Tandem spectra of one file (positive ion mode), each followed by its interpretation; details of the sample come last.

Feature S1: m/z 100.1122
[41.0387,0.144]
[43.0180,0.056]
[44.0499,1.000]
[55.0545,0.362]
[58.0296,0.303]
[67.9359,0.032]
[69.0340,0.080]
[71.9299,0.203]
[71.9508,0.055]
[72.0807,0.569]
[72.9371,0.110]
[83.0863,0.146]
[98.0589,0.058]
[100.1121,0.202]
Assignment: C6H14N+; most likely C6H13N as [M+H]+. No structure assigned.
Ranked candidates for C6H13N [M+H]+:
13% CC1CCCCN1
6% Cyclohexylamine, NC1CCCCC1
3% 2,5-dimethylpyrrolidine, CC1CCC(C)N1
78% not listed
Peak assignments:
m/z 100.1121 precursor
m/z 83.0863 C6H11+ (NH3 lost)
m/z 72.0807 C4H10N+ (C2H4 lost)
m/z 55.0545 C4H7+ (C2H7N lost)
m/z 44.0499 C2H6N+ (C4H8 lost)
m/z 41.0387 C3H5+ (C3H9N lost)

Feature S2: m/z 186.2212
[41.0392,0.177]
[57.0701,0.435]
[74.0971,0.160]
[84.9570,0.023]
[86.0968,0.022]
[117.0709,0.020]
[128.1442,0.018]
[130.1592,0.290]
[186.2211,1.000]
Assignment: The ion is C12H28N+. Likely class: Organonitrogen compounds.
Peak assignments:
m/z 186.2211 precursor
m/z 130.1592 C8H20N+ (C4H8 lost)
m/z 86.0968 C5H12N+ (C7H16 lost)
m/z 74.0971 C4H12N+ (C8H16 lost)
m/z 57.0701 C4H9+ (C8H19N lost)
m/z 41.0392 C3H5+ (C9H23N lost)

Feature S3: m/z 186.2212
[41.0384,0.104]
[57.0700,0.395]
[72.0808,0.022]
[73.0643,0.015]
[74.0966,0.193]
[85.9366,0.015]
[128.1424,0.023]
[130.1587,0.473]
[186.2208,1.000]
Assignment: C12H27N, seen as [M+H]+. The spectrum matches Tributylamine, C(CC)CN(CCCC)CCCC (MSI level 2).
Peak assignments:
m/z 186.2208 precursor
m/z 130.1587 C8H20N+ (piece *N(CCCC)CCCC)
m/z 128.1424 C8H18N+ (piece *N(CCCC)CCCC)
m/z 74.0966 C4H12N+ (C8H16 lost)
m/z 72.0808 C4H10N+ (C8H18 lost)
m/z 57.0700 C4H9+ (piece *CCCC)

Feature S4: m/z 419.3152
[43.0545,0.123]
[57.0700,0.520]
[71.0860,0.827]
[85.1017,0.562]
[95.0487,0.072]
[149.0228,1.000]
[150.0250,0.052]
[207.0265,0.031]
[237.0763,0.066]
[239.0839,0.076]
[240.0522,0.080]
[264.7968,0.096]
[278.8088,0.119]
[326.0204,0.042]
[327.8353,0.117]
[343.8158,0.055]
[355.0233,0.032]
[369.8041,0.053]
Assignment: Bis(3,5,5-trimethylhexyl) phthalate, C26H42O4, [M+H]+, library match (level 2). SMILES CC(CCOC(=O)c1ccccc1C(=O)OCCC(C)CC(C)(C)C)CC(C)(C)C Regioisomers cannot be ruled out by MS2.
Peak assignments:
m/z 149.0228 C8H5O3+
m/z 85.1017 C6H13+
m/z 71.0860 C5H11+
m/z 57.0700 C4H9+
m/z 43.0545 C3H7+

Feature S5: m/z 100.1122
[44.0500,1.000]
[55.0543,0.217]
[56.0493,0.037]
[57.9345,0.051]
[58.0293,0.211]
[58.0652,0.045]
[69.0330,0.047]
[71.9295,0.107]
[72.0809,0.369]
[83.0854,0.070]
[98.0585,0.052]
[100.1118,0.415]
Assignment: C6H14N+; most likely C6H13N as [M+H]+. No structure assigned.
Ranked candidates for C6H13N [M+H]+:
13% CC1CCCCN1
6% Cyclohexylamine, NC1CCCCC1
3% 2,5-dimethylpyrrolidine, CC1CCC(C)N1
78% not listed
Peak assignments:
m/z 100.1118 precursor
m/z 83.0854 C6H11+ (NH3 lost)
m/z 72.0809 C4H10N+ (C2H4 lost)
m/z 58.0652 C3H8N+ (C3H6 lost)
m/z 55.0543 C4H7+ (C2H7N lost)
m/z 44.0500 C2H6N+ (C4H8 lost)

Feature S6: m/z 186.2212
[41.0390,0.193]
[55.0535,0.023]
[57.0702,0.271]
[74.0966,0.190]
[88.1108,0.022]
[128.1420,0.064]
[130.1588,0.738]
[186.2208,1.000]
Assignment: The ion is C12H28N+. Likely class: Organonitrogen compounds.
Peak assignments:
m/z 186.2208 precursor
m/z 130.1588 C8H20N+ (C4H8 lost)
m/z 74.0966 C4H12N+ (C8H16 lost)
m/z 57.0702 C4H9+ (C8H19N lost)
m/z 41.0390 C3H5+ (C9H23N lost)

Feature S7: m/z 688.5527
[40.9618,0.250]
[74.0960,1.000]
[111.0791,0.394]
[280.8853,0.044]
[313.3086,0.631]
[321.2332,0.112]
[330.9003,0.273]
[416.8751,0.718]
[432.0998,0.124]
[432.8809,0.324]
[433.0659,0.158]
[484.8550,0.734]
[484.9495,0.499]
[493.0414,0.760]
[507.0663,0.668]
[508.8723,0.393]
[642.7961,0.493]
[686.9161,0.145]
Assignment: No confident match or formula.

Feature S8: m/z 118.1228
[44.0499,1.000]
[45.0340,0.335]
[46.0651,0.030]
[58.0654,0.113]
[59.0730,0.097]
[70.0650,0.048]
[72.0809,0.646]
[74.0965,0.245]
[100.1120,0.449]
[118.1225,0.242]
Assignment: Neutral formula C6H15NO ([M+H]+); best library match N,N-Diethylethanolamine, SMILES CCN(CC)CCO. Compound class: Organonitrogen compounds.
Peak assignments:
m/z 118.1225 precursor
m/z 100.1120 C6H14N+ (H2O lost)
m/z 74.0965 C4H12N+ (C2H4O lost)
m/z 72.0809 C4H10N+ (C2H6O lost)
m/z 70.0650 C4H8N+ (C2H8O lost)
m/z 58.0654 C3H8N+ (C3H8O lost)
m/z 46.0651 C2H8N+ (C4H8O lost)
m/z 45.0340 C2H5O+ (C4H11N lost)
m/z 44.0499 C2H6N+ (C4H10O lost)

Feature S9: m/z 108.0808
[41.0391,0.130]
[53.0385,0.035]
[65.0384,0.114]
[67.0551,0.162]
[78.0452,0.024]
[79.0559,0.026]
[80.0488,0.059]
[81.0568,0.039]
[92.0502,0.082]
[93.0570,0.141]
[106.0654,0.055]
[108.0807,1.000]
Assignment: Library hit: 2,6-Dimethylpyridine; C7H9N; [M+H]+; Cc1cccc(C)n1. Compound class: Organoheterocyclic compounds > Pyridines and derivatives.
Peak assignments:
m/z 108.0807 precursor
m/z 93.0570 C6H7N+•
m/z 92.0502 C6H6N+ (CH4 lost)
m/z 80.0488 C5H6N+ (C2H4 lost)
m/z 65.0384 C5H5+ (C2H5N lost)
m/z 41.0391 C3H5+ (C4H5N lost)

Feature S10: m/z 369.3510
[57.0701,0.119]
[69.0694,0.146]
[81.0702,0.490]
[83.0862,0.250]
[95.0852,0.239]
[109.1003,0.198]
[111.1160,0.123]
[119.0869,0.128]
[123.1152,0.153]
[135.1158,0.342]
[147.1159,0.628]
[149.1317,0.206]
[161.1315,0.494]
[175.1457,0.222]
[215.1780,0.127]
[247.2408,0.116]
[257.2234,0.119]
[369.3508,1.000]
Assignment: The ion is C27H45+. Likely class: Steroids and steroid derivatives.
Peak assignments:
m/z 369.3508 precursor
m/z 247.2408 C18H31+ (C9H14 lost)
m/z 215.1780 C16H23+ (C11H22 lost)
m/z 161.1315 C12H17+
m/z 149.1317 C11H17+
m/z 147.1159 C11H15+
m/z 135.1158 C10H15+
m/z 111.1160 C8H15+
m/z 109.1003 C8H13+
m/z 95.0852 C7H11+
m/z 83.0862 C6H11+
m/z 81.0702 C6H9+
m/z 69.0694 C5H9+
m/z 57.0701 C4H9+

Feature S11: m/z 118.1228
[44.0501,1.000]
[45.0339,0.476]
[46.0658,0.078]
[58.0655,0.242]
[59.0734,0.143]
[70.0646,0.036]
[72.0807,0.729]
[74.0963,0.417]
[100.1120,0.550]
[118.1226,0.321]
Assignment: [M+H]+, C6H15NO, CCN(CC)CCO, N,N-Diethylethanolamine [level 2]. Class: Organic nitrogen compounds / Organonitrogen compounds.
Peak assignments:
m/z 118.1226 precursor
m/z 100.1120 C6H14N+ (H2O lost)
m/z 74.0963 C4H12N+ (C2H4O lost)
m/z 72.0807 C4H10N+ (C2H6O lost)
m/z 70.0646 C4H8N+ (C2H8O lost)
m/z 58.0655 C3H8N+ (C3H8O lost)
m/z 46.0658 C2H8N+ (C4H8O lost)
m/z 45.0339 C2H5O+ (C4H11N lost)
m/z 44.0501 C2H6N+ (C4H10O lost)

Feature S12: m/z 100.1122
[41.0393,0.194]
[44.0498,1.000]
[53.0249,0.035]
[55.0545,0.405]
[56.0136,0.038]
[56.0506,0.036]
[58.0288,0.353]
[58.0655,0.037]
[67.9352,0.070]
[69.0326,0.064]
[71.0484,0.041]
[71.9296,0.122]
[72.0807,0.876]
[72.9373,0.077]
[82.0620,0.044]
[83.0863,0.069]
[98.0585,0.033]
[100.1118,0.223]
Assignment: C6H14N+; most likely C6H13N as [M+H]+. No structure assigned.
Ranked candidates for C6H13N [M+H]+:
13% CC1CCCCN1
6% Cyclohexylamine, NC1CCCCC1
3% 2,5-dimethylpyrrolidine, CC1CCC(C)N1
78% not listed
Peak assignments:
m/z 100.1118 precursor
m/z 83.0863 C6H11+ (NH3 lost)
m/z 72.0807 C4H10N+ (C2H4 lost)
m/z 55.0545 C4H7+ (C2H7N lost)
m/z 44.0498 C2H6N+ (C4H8 lost)
m/z 41.0393 C3H5+ (C3H9N lost)

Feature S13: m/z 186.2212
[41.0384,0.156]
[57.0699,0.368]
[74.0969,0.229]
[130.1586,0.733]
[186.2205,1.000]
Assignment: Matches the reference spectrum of Tributylamine. Formula C12H27N, ion [M+H]+, structure CCCCN(CCCC)CCCC.
Peak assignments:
m/z 186.2205 precursor
m/z 130.1586 C8H20N+ (piece *N(CCCC)CCCC)
m/z 74.0969 C4H12N+ (C8H16 lost)
m/z 57.0699 C4H9+ (piece *CCCC)

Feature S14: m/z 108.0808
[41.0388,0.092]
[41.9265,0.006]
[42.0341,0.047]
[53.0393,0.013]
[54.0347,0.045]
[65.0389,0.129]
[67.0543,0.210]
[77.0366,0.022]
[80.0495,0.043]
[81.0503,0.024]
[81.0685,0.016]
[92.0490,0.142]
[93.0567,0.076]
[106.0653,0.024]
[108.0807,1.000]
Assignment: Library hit: 2,6-Dimethylpyridine; C7H9N; [M+H]+; Cc1cccc(C)n1. Compound class: Pyridines and derivatives.
Peak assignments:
m/z 108.0807 precursor
m/z 93.0567 C6H7N+•
m/z 92.0490 C6H6N+ (CH4 lost)
m/z 80.0495 C5H6N+ (C2H4 lost)
m/z 67.0543 C5H7+ (C2H3N lost)
m/z 65.0389 C5H5+ (C2H5N lost)
m/z 42.0341 C2H4N+ (C5H6 lost)
m/z 41.0388 C3H5+ (C4H5N lost)

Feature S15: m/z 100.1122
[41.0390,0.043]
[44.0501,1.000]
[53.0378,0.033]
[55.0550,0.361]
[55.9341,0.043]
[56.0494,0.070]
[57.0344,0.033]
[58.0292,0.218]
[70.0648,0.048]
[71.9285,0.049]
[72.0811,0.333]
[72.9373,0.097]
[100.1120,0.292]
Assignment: C6H14N+; most likely C6H13N as [M+H]+. No structure assigned.
Ranked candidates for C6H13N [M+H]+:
13% CC1CCCCN1
6% Cyclohexylamine, NC1CCCCC1
3% 2,5-dimethylpyrrolidine, CC1CCC(C)N1
78% not listed
Peak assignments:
m/z 100.1120 precursor
m/z 72.0811 C4H10N+ (C2H4 lost)
m/z 70.0648 C4H8N+ (C2H6 lost)
m/z 56.0494 C3H6N+ (C3H8 lost)
m/z 55.0550 C4H7+ (C2H7N lost)
m/z 44.0501 C2H6N+ (C4H8 lost)
m/z 41.0390 C3H5+ (C3H9N lost)

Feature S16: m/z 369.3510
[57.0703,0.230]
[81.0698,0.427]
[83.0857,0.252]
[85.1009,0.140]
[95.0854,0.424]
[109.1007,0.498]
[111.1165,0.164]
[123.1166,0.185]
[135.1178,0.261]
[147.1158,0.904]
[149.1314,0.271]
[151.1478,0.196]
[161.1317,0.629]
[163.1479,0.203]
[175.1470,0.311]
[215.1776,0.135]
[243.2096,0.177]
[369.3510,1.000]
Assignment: The ion is C27H45+. Likely class: Steroids and steroid derivatives.
Peak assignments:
m/z 369.3510 precursor
m/z 243.2096 C18H27+ (C9H18 lost)
m/z 215.1776 C16H23+ (C11H22 lost)
m/z 175.1470 C13H19+ (C14H26 lost)
m/z 163.1479 C12H19+
m/z 161.1317 C12H17+
m/z 151.1478 C11H19+
m/z 149.1314 C11H17+
m/z 147.1158 C11H15+
m/z 123.1166 C9H15+
m/z 111.1165 C8H15+
m/z 109.1007 C8H13+
m/z 95.0854 C7H11+
m/z 85.1009 C6H13+
m/z 83.0857 C6H11+
m/z 81.0698 C6H9+
m/z 57.0703 C4H9+

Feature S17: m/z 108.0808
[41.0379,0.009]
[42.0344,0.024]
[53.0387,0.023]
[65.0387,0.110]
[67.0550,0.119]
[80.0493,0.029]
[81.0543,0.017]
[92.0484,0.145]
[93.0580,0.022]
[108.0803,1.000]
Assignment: [M+H]+ of 2,6-Dimethylpyridine (C7H9N); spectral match. c1(C)cccc(C)n1. Class: Organoheterocyclic compounds > Pyridines and derivatives.
Peak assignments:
m/z 108.0803 precursor
m/z 93.0580 C6H7N+•
m/z 92.0484 C6H6N+ (CH4 lost)
m/z 80.0493 C5H6N+ (C2H4 lost)
m/z 67.0550 C5H7+ (C2H3N lost)
m/z 65.0387 C5H5+ (C2H5N lost)

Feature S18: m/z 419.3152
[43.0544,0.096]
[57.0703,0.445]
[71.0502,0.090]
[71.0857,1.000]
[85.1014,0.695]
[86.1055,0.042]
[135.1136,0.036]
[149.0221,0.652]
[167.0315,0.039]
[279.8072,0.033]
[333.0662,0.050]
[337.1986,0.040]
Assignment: Neutral formula C26H42O4 ([M+H]+); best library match Bis(3,5,5-trimethylhexyl) phthalate, SMILES C(C)(C)(C)CC(C)CCOC(=O)c1ccccc1C(=O)OCCC(C)CC(C)(C)C. Regioisomers cannot be ruled out by MS2.
Peak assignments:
m/z 149.0221 C8H5O3+
m/z 85.1014 C6H13+
m/z 71.0857 C5H11+
m/z 57.0703 C4H9+
m/z 43.0544 C3H7+

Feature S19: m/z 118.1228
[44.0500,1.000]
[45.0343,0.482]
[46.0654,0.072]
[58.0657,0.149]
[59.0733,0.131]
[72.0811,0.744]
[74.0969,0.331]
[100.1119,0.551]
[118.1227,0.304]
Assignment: [M+H]+, C6H15NO, CCN(CC)CCO, N,N-Diethylethanolamine [level 2]. (Organic nitrogen compounds / Organonitrogen compounds).
Peak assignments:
m/z 118.1227 precursor
m/z 100.1119 C6H14N+ (H2O lost)
m/z 74.0969 C4H12N+ (C2H4O lost)
m/z 72.0811 C4H10N+ (C2H6O lost)
m/z 58.0657 C3H8N+ (C3H8O lost)
m/z 46.0654 C2H8N+ (C4H8O lost)
m/z 45.0343 C2H5O+ (C4H11N lost)
m/z 44.0500 C2H6N+ (C4H10O lost)

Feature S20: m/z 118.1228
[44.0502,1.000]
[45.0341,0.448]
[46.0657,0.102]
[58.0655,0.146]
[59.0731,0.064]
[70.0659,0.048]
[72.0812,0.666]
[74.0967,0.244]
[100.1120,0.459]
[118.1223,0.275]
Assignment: C6H15NO, seen as [M+H]+. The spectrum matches N,N-Diethylethanolamine, CCN(CC)CCO (MSI level 2). (Organic nitrogen compounds > Organonitrogen compounds).
Peak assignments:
m/z 118.1223 precursor
m/z 100.1120 C6H14N+ (H2O lost)
m/z 74.0967 C4H12N+ (C2H4O lost)
m/z 72.0812 C4H10N+ (C2H6O lost)
m/z 70.0659 C4H8N+ (C2H8O lost)
m/z 58.0655 C3H8N+ (C3H8O lost)
m/z 46.0657 C2H8N+ (C4H8O lost)
m/z 45.0341 C2H5O+ (C4H11N lost)
m/z 44.0502 C2H6N+ (C4H10O lost)

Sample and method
Organism or sample type: Homo sapiens
MS platform: 6545 Q-TOF LC/MS
Study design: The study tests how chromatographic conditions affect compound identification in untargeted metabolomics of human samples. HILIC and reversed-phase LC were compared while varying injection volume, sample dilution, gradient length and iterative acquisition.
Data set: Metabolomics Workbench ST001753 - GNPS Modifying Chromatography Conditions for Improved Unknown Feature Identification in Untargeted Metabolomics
